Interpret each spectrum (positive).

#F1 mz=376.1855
# over 25%
120.0804 [C8H10N+] 211.1071 [C10H15N2O3+] 141.1018 [C7H13N2O+] 166.0858 [C9H12NO2+]
# 5 to 25%
169.0966 [C8H13N2O2+]
# up to 5%
113.1069 [C6H13N2+] 85.0395 [C3H5N2O+] 86.0962 [C5H12N+] 376.1821 [C19H26N3O5+ (precursor)] 217.1333
What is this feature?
Likely formula C19H25N3O5 ([M+H]+, ion C19H26N3O5+). Likely class: Carboxylic acids and derivatives. Confidence 0.98. Elutes at 2.7 min.
Ranked candidates for C19H25N3O5 [M+H]+: CC(C)CC1NC(=O)C(CC(=O)NC(Cc2ccccc2)C(=O)O)NC1=O (in silico): 0.22; something else: 0.78

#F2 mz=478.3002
# over 25%
86.0963 [C5H12N+] 296.1960 [C15H26N3O3+] 120.0803 [C8H10N+]
# 5 to 25%
233.1647 [C14H21N2O+] 165.1020 [C9H13N2O+] 201.1228 [C9H17N2O3+] 173.1277 [C8H17N2O2+] 183.1125 [C9H15N2O2+] 261.1579 314.2049
# up to 5%
433.2795 [C23H37N4O4+] 278.1856 348.1904 86.0599
Annotation?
Likely formula C24H39N5O5 ([M+H]+, ion C24H40N5O5+). Likely class: Polypeptides. Confidence 0.94. Elutes at 2.7 min.

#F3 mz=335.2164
# over 25%
273.1799 [C13H25N2O4+] 168.1378 [C10H18NO+]
# 5 to 25%
98.0961 [C6H12N+] 255.1694 [C13H23N2O3+] 185.1643 [C10H21N2O+] 229.1904 [C12H25N2O2+] 229.1540 [C11H21N2O3+] 112.0754 [C6H10NO+] 126.0910 [C7H12NO+] 211.1434 126.1273 [C8H16N+]
# up to 5%
212.1638 [C12H22NO2+] 151.1113 317.2061 112.1118 140.1430 88.0391 142.1586 83.0490
Identity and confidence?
Likely formula C15H30N2O6 ([M+H]+, ion C15H31N2O6+). Likely class: Carboxylic acids and derivatives. Confidence 1.00. Elutes at 2.7 min.
Ranked candidates for C15H30N2O6 [M+H]+: CC(CCNC(=O)OCCO)CC(C)(C)CNC(=O)OCCO: 0.19; CC(CNC(=O)OCCO)CC(C)(C)CCNC(=O)OCCO: 0.11; O=C(NCCCCCCCCCNC(=O)OCCO)OCCO (in silico): 0.04; something else: 0.66

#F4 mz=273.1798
# over 25%
168.1379 [C10H18NO+] 86.0963 [C5H12N+] 273.1810 [C13H25N2O4+ (precursor)] 98.0961 [C6H12N+]
# 5 to 25%
112.0753 [C6H10NO+] 255.1692 [C13H23N2O3+] 126.0909 [C7H12NO+] 132.1017 [C6H14NO2+] 185.1646 [C10H21N2O+] 229.1903 [C12H25N2O2+] 229.1553 126.1274 [C8H16N+] 114.0911 [C6H12NO+] 212.1636 [C12H22NO2+] 83.0492 [C5H7O+]
# up to 5%
151.1119 [C10H15O+] 140.1432 [C9H18N+] 112.1120 142.0860 146.1175 142.1586 98.0599 83.0855 211.1436 255.1123 88.0392 237.1591 213.1232
Annotation?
Ion formula C13H25N2O4+; adduct and structure open. Likely class: Carboxylic acids and derivatives. Confidence 1.00. Possibly an in-source product of F3. Elutes at 2.7 min.

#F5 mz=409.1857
# over 25%
120.0805 [C8H10N+] 245.0914 [C13H13N2O3+]
# 5 to 25%
203.0811 [C11H11N2O2+]
# up to 5%
175.0859 86.0963 165.1020 130.0648
What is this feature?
Likely formula C22H24N4O4 ([M+H]+, ion C22H25N4O4+). Likely class: Carboxylic acids and derivatives. Confidence 0.99. Elutes at 2.7 min.
Ranked candidates for C22H24N4O4 [M+H]+: NC(=O)C(Cc1ccccc1)NC(=O)CC1NC(=O)C(Cc2ccccc2)NC1=O: 0.50; something else: 0.50

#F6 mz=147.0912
# over 25%
106.0648 [C7H8N+]
# 5 to 25%
93.0571 [C6H7N+•] 147.0913 [C9H11N2+ (precursor)] 123.9640
Best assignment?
Ion formula C9H11N2+; adduct and structure open. Confidence 1.00. Elutes at 2.7 min.

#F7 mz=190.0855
# over 25%
96.0441 [C5H6NO+] 190.0850 [C11H12NO2+ (precursor)]
# 5 to 25%
121.9655 162.0542 [C9H8NO2+]
# up to 5%
162.0905 120.0807 109.1008 114.0543 173.1172
What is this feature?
Ion formula C11H12NO2+; adduct and structure open. Confidence 0.99. Elutes at 2.8 min.

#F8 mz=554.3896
# over 25%
169.1332 [C9H17N2O+] 328.2220 [C16H30N3O4+] 197.1280 [C10H17N2O2+] 86.0963 [C5H12N+] 120.0806 [C8H10N+]
# 5 to 25%
199.1792 [C11H23N2O+] 231.1703 [C11H23N2O3+] 136.0754 [C8H10NO+] 84.0806 [C5H10N+]
# up to 5%
116.0704 [C5H10NO2+] 141.0657 110.0707 171.0766 129.1016 227.1752 368.2334 213.1594 127.0856 297.1246 254.1482 296.1233 543.2974 155.0808
Which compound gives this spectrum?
Likely formula C28H51N5O6 ([M+H]+, ion C28H52N5O6+). Likely class: Polypeptides. Confidence 0.98. Elutes at 2.8 min.

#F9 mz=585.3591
# over 25%
171.0760 [C7H11N2O3+] 86.0963 [C5H12N+] 284.1596 [C13H22N3O4+] 585.3615 [C27H49N6O8+ (precursor)]
# 5 to 25%
143.0813 [C6H11N2O2+] 256.1650 [C12H22N3O3+] 369.2478 397.2429 [C19H33N4O5+] 120.0805 [C8H10N+] 86.0599 [C4H8NO+] 143.1176 [C7H15N2O+] 171.1127 [C8H15N2O2+] 189.1228 [C8H17N2O3+] 302.2061 [C14H28N3O4+]
# up to 5%
426.2704 [C20H36N5O5+] 313.1859 454.2661 [C21H36N5O6+] 341.1806 [C15H25N4O5+] 199.1797 [C11H23N2O+] 115.0864 240.1335 110.0709 284.1885 129.1018
Annotation?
Likely formula C27H48N6O8 ([M+H]+, ion C27H49N6O8+). Confidence 0.94. Elutes at 2.8 min.

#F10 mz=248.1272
# over 25%
203.1059 [C13H15O2+] 231.1009 [C14H15O3+] 189.0540 [C11H9O3+] 206.0806 [C11H12NO3+] 161.0593 [C10H9O2+]
# 5 to 25%
248.1272 [C14H18NO3+ (precursor)] 163.0749 [C10H11O2+] 164.0701 [C9H10NO2+] 206.1162 [C12H16NO2+]
What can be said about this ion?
Ion formula C14H18NO3+; adduct and structure open. Confidence 1.00. Elutes at 2.8 min.

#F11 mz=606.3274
# over 25%
120.0805 [C8H10N+] 245.1278 [C14H17N2O2+] 197.1280 [C10H17N2O2+] 217.1331 [C13H17N2O+] 116.0704 [C5H10NO2+] 169.1331 [C9H17N2O+] 392.1961 [C23H26N3O3+] 263.1381 [C14H19N2O3+] 344.1962 [C19H26N3O3+] 491.2638 [C28H35N4O4+] 463.2697 [C27H35N4O3+] 606.3266 [C33H44N5O6+ (precursor)]
# 5 to 25%
267.1480 [C17H19N2O+] 86.0963 [C5H12N+] 507.2599 [C28H35N4O5+] 326.1858 [C19H24N3O2+] 295.1429 [C18H19N2O2+] 296.1593 [C14H22N3O4+] 271.1800 [C17H23N2O+] 98.0597 [C5H8NO+] 126.0547 [C6H8NO2+]
# up to 5%
239.1386 [C12H19N2O3+] 211.1435 [C11H19N2O2+] 364.2010 [C22H26N3O2+] 219.1485 110.0710 174.1273 298.1895 299.1730 115.0860
What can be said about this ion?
Likely formula C33H43N5O6 ([M+H]+, ion C33H44N5O6+). Likely class: Polypeptides. Confidence 1.00. Elutes at 2.9 min.
Ranked candidates for C33H43N5O6 [M+H]+: CC(C)C(N)C(=O)N1CCCC1C(=O)NC(Cc1ccccc1)C(=O)NC(Cc1ccccc1)C(=O)N1CCCC1C(=O)O (in silico): 0.22; something else: 0.78

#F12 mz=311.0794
# over 25%
311.0795 [C12H15N4O4S+ (precursor)] 156.0763 [C6H10N3O2+ (*Nc1cc(OC)nc(OC)n1)] 156.0109 [C6H6NO2S+ (*S(=O)(=O)c1ccc(N)cc1)] 108.0441 [C6H6NO+]
# 5 to 25%
245.1025 [C12H13N4O2+] 218.0225 [C6H8N3O4S+ (*S(=O)(=O)Nc1cc(OC)nc(OC)n1)]
# up to 5%
155.0684 92.0492 [C6H6N+ (*c1ccc(N)cc1)] 173.0578 230.0791 154.0607 [C6H8N3O2+ (*Nc1cc(OC)nc(OC)n1)] 127.0498 [C5H7N2O2+] 110.0597 [C6H8NO+]
Which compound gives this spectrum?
Level 2: Sulfadimethoxine | C12H14N4O4S | [M+H]+ | COc1cc(NS(=O)(=O)c2ccc(N)cc2)nc(OC)n1 Isomers are not excluded. Compound class: Benzenoids > Benzene and substituted derivatives. Elutes at 2.9 min.

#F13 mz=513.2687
# over 25%
120.0805 [C8H10N+]
# 5 to 25%
279.1695 [C15H23N2O3+] 207.1123 [C11H15N2O2+] 86.0963 [C5H12N+] 235.1075 [C12H15N2O3+] 364.1641 [C21H22N3O3+]
# up to 5%
162.0909 217.0962
Best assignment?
Likely formula C27H36N4O6 ([M+H]+, ion C27H37N4O6+). Likely class: Polypeptides. Confidence 0.99. Elutes at 2.9 min.
Ranked candidates for C27H36N4O6 [M+H]+: CC(C)CC(NC(=O)C(Cc1ccccc1)NC(=O)C(CO)NC(=O)C(N)Cc1ccccc1)C(=O)O (in silico): 0.07; CCC(C)C(NC(=O)C(Cc1ccccc1)NC(=O)C(CO)NC(=O)C(N)Cc1ccccc1)C(=O)O (in silico): 0.03; something else: 0.90

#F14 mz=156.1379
# over 25%
156.1380 [C9H18NO+ (precursor)]
# 5 to 25%
83.0491 [C5H7O+] 100.0754 [C5H10NO+]
# up to 5%
86.0600 [C4H8NO+] 114.9649 113.9632 86.0963 [C5H12N+] 95.0853 [C7H11+]
What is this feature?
Likely formula C9H17NO ([M+H]+, ion C9H18NO+). Confidence 0.97. Elutes at 2.9 min.
Ranked candidates for C9H17NO [M+H]+: 3-methyl-N-(2-methylpropyl)but-2-enamide, CC(C)=CC(=O)NCC(C)C: 0.34; N-pentylbut-2-enamide, CC=CC(=O)NCCCCC: 0.13; something else: 0.53

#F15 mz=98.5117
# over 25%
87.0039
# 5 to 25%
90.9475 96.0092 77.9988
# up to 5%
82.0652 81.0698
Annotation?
No annotation. Elutes at 2.9 min.

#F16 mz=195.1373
# over 25%
121.1008 [C9H13+] 83.0854 [C6H11+] 149.1321 [C11H17+] 109.1009 [C8H13+] 107.0852 [C8H11+] 167.1425 [C11H19O+] 95.0853 [C7H11+]
# 5 to 25%
81.0698 [C6H9+] 93.0696 [C7H9+] 111.0800 [C7H11O+] 123.1164 [C9H15+] 135.1164 [C10H15+] 177.1265 [C12H17O+] 97.1009 [C7H13+] 109.9584 136.0470 137.0956 [C9H13O+]
# up to 5%
79.0543 [C6H7+] 159.1163 [C12H15+] 135.0803 [C9H11O+] 125.0958 [C8H13O+] 105.0696 [C8H9+] 123.0801 139.1115 109.0644 135.0436 97.0645 89.0594 119.0853 85.0646 91.0538 151.1480
Annotation?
Ion formula C12H19O2+; adduct and structure open. Confidence 1.00. Elutes at 3.0 min.

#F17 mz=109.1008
# over 25%
109.1009 [C8H13+ (precursor)] 81.0698 [C6H9+]
# 5 to 25%
86.0062 79.0543 [C6H7+] 107.0851
# up to 5%
95.0114
What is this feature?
Ion formula C8H13+; adduct and structure open. Confidence 1.00. Elutes at 3.0 min.

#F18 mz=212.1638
# over 25%
149.1321 [C11H17+] 167.1425 [C11H19O+] 109.1008 [C8H13+]
# 5 to 25%
121.1008 [C9H13+] 107.0852 [C8H11+] 177.1268 [C12H17O+] 95.0852 [C7H11+] 159.1163 [C12H15+] 123.1164 [C9H15+] 195.1373 [C12H19O2+] 93.0696 [C7H9+]
# up to 5%
83.0854 [C6H11+] 81.0698 137.0956 125.0956 109.0645 111.0801
Annotation?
Ion formula C12H22NO2+; adduct and structure open. Confidence 1.00. Elutes at 3.0 min.

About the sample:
Source: Homo sapiens
MS platform: Q Exactive
Study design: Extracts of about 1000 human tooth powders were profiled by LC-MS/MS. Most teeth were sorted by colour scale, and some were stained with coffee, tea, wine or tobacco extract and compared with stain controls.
Clinical group: no disease reported
Method: C18 reverse phase, ESI positive, Q Exactive
Material: tooth powder
Extract: methanol-water (1:1)
Title: phase2 1000 teeth
